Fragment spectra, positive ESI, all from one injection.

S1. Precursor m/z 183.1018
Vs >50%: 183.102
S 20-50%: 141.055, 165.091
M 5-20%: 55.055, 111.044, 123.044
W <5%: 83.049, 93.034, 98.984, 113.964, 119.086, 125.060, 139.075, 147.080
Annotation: Ion formula C10H15O3+; adduct and structure open. tR 3.5 min.

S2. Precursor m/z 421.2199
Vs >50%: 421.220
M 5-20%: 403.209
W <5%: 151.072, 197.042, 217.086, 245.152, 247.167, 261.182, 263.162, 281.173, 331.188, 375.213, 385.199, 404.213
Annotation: Main product ions: 403.209 C21H32NaO6+, 331.188 C18H28NaO4+, 281.173 C14H26NaO4+. Ion C21H34NaO7+, likely [M+Na]+ of C21H34O7; structure open. tR 3.5 min.

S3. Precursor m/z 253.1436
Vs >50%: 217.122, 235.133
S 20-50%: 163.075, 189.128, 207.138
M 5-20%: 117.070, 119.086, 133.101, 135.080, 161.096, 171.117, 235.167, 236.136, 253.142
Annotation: Assigned ions: 235.133 C14H19O3+, 217.122 C14H17O2+, 207.138 C13H19O2+, 163.075 C10H11O2+. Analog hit: 9a-hydroxy-3,4a,5-trimethyl-5,6,7,8,8a,9-hexahydro-4H-benzo[f][1]benzofuran-2-one | CC1=C2CC3(C)C(C)CCCC3CC2(O)OC1=O | [M+H]+ | delta +1.9793 | +O -CH2. 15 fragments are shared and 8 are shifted. Formula C14H20O4, [M+H]+. The link is tentative. tR 3.5 min.

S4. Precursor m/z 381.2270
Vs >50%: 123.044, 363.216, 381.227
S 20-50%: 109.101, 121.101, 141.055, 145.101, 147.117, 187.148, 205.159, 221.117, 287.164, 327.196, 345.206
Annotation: Ion formula C21H33O6+; adduct and structure open. Likely class: Prenol lipids. tR 3.5 min.

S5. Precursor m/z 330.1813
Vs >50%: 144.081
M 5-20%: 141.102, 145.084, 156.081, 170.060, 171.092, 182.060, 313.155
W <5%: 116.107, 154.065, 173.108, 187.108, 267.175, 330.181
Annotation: Ion C18H24N3O3+, likely [M+H]+ of C18H23N3O3; structure open. Likely class: Carboxylic acids and derivatives. tR 3.5 min.
Possible structures for C18H23N3O3 [M+H]+ (probability): 10% CC(C)CC(NC(=O)C1Cc2c([nH]c3ccccc23)CN1)C(=O)O (in silico); 3% CCC(C)C(NC(=O)C1Cc2c([nH]c3ccccc23)CN1)C(=O)O (in silico); 87% other

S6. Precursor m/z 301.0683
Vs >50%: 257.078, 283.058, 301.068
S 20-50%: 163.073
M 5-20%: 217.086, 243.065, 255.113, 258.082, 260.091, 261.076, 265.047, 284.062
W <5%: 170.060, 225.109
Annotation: Fragment formulas: 283.058 C14H12NaO5+, 261.076 C14H13O5+, 257.078 C13H14NaO4+, 243.065 C14H11O4+. Ion C14H14NaO6+, likely [M+Na]+ of C14H14O6; structure open. tR 3.5 min.
Possible structures for C14H14O6 [M+Na]+ (probability): 11% Alternarienonic acid, COc1cc(O)c(C(=O)O)c(C2=C(C)CC(O)C2=O)c1; 3% COc1cc(O)c2c(c1)C(C(=O)O)=C(C)CC(O)C2=O; 86% other

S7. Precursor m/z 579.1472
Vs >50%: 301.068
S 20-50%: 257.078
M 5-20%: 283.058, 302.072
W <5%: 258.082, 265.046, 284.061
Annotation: Ion formula C28H28NaO12+; adduct and structure open. tR 3.5 min.

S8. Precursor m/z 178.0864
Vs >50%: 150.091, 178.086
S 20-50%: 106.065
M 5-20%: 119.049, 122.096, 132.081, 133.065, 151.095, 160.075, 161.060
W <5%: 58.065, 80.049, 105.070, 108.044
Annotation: Fragments: 150.091 C9H12NO+, 106.065 C7H8N+. Ion formula C10H12NO2+; adduct and structure open. tR 3.5 min.

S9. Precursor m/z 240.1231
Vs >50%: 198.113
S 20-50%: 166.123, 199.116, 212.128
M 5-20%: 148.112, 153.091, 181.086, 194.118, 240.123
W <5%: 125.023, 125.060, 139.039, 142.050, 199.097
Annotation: Ion formula C12H18NO4+; adduct and structure open. tR 3.5 min.

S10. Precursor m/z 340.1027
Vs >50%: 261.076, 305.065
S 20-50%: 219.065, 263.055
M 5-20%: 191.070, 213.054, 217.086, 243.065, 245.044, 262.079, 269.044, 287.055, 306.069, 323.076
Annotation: Fragments: 305.065 C15H13O7+, 261.076 C14H13O5+. Ion formula C15H18NO8+; adduct and structure open. tR 3.5 min.

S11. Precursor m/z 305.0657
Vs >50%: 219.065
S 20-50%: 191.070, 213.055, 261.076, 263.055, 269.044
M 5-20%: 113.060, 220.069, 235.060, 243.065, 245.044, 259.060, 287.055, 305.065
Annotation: Ion formula C15H13O7+; adduct and structure open. tR 3.6 min.

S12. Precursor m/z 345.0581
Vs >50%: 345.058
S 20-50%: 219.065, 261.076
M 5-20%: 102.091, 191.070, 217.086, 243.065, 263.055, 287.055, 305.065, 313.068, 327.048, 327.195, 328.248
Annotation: Ion C15H14NaO8+, likely [M+Na]+ of C15H14O8; structure open. tR 3.6 min.

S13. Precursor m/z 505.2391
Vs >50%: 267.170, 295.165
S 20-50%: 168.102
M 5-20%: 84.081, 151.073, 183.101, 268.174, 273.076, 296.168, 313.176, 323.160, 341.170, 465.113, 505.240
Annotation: No confident match or formula. tR 3.6 min.

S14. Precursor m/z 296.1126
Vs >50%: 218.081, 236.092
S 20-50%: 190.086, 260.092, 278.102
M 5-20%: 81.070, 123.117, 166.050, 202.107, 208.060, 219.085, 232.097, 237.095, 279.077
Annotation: Main product ions: 236.092 C12H14NO4+, 218.081 C12H12NO3+. Ion C14H18NO6+, likely [M+H]+ of C14H17NO6; structure open. tR 3.6 min.

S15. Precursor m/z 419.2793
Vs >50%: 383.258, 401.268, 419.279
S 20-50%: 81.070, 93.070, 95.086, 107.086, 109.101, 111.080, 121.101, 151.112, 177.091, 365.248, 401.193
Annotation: Ion C25H39O5+, likely [M+H]+ of C25H38O5; structure open. tR 3.6 min.

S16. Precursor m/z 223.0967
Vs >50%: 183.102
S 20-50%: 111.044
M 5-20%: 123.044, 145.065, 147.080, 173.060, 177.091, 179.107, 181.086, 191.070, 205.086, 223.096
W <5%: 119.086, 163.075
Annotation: Ion formula C12H15O4+; adduct and structure open. tR 3.6 min.

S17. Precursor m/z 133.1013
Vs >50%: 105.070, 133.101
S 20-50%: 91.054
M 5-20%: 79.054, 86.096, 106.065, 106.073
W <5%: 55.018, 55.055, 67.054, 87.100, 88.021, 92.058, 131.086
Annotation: Ion formula C10H13+; adduct and structure open. tR 3.6 min.

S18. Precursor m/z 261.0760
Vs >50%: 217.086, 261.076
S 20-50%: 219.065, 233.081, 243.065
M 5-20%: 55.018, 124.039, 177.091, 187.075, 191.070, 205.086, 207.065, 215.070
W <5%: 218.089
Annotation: Assigned ions: 243.065 C14H11O4+, 233.081 C13H13O4+, 217.086 C13H13O3+. Ion formula C14H13O5+; adduct and structure open. tR 3.7 min.

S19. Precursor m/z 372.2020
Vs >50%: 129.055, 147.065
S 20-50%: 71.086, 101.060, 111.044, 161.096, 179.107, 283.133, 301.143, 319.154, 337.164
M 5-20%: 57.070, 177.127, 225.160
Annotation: Fragments: 147.065 C6H11O4+, 129.055 C6H9O3+, 111.044 C6H7O2+, 101.060 C5H9O2+. Ion C18H30NO7+, likely [M+NH4]+ of C18H26O7; structure open. tR 3.7 min.

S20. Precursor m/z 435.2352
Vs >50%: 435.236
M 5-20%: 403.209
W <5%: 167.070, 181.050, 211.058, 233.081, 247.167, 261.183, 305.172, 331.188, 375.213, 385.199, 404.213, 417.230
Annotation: Ion C22H36NaO7+, likely [M+Na]+ of C22H36O7; structure open. tR 3.7 min.

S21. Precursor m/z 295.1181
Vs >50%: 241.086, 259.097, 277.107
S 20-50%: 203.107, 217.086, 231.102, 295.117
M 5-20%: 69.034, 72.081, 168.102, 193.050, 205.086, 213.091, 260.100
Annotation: Peaks explained: 277.107 C15H17O5+, 259.097 C15H15O4+, 241.086 C15H13O3+, 231.102 C14H15O3+, 217.086 C13H13O3+, 203.107 C13H15O2+. Ion C15H19O6+, likely [M+H]+ of C15H18O6; structure open. tR 3.7 min.
Possible structures for C15H18O6 [M+H]+ (probability): 29% COc1cc(O)c2c(c1)C1CC(O)C(O)CC1(C)OC2=O; 3% Scytalol A, COc1cc(O)c2c(c1)C(O)C1CC(C)(O)OCC1C2=O; 68% other

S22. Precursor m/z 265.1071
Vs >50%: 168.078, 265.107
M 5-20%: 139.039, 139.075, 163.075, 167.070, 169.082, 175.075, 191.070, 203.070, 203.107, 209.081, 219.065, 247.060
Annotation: Ion formula C14H17O5+; adduct and structure open. tR 3.7 min.

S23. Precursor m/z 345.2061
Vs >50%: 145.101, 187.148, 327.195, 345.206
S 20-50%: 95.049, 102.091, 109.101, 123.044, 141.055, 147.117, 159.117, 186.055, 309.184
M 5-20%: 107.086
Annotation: Ion formula C21H29O4+; adduct and structure open. tR 3.7 min.

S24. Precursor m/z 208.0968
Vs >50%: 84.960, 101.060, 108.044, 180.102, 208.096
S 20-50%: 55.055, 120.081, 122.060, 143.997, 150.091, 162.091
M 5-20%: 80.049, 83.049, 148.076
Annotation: Peaks explained: 180.102 C10H14NO2+, 108.044 C6H6NO+. Ion formula C11H14NO3+; adduct and structure open. tR 3.7 min.

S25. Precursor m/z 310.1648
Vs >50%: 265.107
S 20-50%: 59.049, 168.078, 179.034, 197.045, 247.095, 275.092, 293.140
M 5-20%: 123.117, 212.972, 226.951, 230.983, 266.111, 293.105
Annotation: Main product ions: 265.107 C14H17O5+, 197.045 C9H9O5+, 179.034 C9H7O4+, 123.117 C9H15+, 59.049 C3H7O+. Ion C16H24NO5+, likely [M+NH4]+ of C16H20O5; structure open. tR 3.7 min.

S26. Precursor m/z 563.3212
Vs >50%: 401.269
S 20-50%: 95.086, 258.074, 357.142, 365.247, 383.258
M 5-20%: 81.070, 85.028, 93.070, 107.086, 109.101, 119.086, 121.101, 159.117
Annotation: Ion C31H47O9+, likely [M+H]+ of C31H46O9; structure open. tR 3.7 min.

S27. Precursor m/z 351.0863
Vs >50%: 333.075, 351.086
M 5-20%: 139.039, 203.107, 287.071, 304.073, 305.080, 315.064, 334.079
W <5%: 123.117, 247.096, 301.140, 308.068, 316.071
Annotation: Ion C20H15O6+, likely [M+H]+ of C20H14O6; structure open. tR 3.7 min.
Possible structures for C20H14O6 [M+H]+ (probability): 14% O=C1C=Cc2c3c4c(c(O)ccc4c4ccc(O)c1c24)C(O)C(O)C3O; 8% Stemphyltoxin II, O=C1CCC2(O)c3c(ccc(O)c31)-c1ccc(O)c3c1C2C1OC1C3=O; 5% Alteichin, O=C1CC(O)C2c3c(ccc(O)c31)-c1ccc(O)c3c1C2(O)C=CC3=O; 73% other

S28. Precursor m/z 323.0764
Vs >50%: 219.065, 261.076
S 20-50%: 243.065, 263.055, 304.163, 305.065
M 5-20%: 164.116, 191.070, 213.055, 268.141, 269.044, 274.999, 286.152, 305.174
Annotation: Ion C15H15O8+, likely [M+H]+ of C15H14O8; structure open. tR 3.7 min.
Possible structures for C15H14O8 [M+H]+ (probability): 31% COc1cc(O)c(C(=O)O)c(C2=CC(=O)OC2(C)CC(=O)O)c1; 8% COc1cc(O)c2c(c1)C1(CC(=O)O)OC(=O)CC1(C)OC2=O; 6% COc1cc(O)c2c(c1)C(=CC(=O)O)C(C)(CC(=O)O)OC2=O; 55% other

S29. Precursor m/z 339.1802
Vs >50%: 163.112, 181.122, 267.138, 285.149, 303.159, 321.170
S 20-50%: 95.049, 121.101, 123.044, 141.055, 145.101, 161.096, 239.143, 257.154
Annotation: Ion formula C18H27O6+; adduct and structure open. tR 3.7 min.

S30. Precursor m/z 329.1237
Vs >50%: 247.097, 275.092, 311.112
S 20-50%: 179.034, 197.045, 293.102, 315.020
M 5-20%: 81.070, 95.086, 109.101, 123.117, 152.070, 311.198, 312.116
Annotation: Ion C15H21O8+, likely [M+H]+ of C15H20O8; structure open. tR 3.7 min.

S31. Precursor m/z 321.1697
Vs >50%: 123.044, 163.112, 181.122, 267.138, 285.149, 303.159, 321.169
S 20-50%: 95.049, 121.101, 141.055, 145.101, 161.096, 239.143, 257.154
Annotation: Fragments: 303.159 C18H23O4+, 163.112 C11H15O+. Ion formula C18H25O5+; adduct and structure open. Co-elutes with S29, which gives this ion as a fragment: possibly formed in the source. tR 3.7 min.

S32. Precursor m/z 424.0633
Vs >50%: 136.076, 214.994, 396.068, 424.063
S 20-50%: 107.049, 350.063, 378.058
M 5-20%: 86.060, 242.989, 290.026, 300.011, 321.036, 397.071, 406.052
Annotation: Main product ions: 396.068 C16H18N3O5S2+, 136.076 C8H10NO+. Ion C17H18N3O6S2+, likely [M+H]+ of C17H17N3O6S2; structure open. tR 3.7 min.

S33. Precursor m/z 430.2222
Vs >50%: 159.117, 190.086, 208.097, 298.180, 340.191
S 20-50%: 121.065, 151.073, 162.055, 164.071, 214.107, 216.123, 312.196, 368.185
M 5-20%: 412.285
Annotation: Ion formula C24H32NO6+; adduct and structure open. tR 3.8 min.

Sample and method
Species: Alternaria
MS platform: Q Exactive
Study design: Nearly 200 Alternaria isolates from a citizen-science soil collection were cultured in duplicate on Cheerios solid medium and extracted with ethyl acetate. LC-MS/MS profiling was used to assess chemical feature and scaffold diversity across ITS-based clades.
Time: 3 weeks
Extract: ethyl acetate
Method: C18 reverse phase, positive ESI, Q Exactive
Material: fungal culture extract
Title: Chemical and Genetic Fungal Diversity
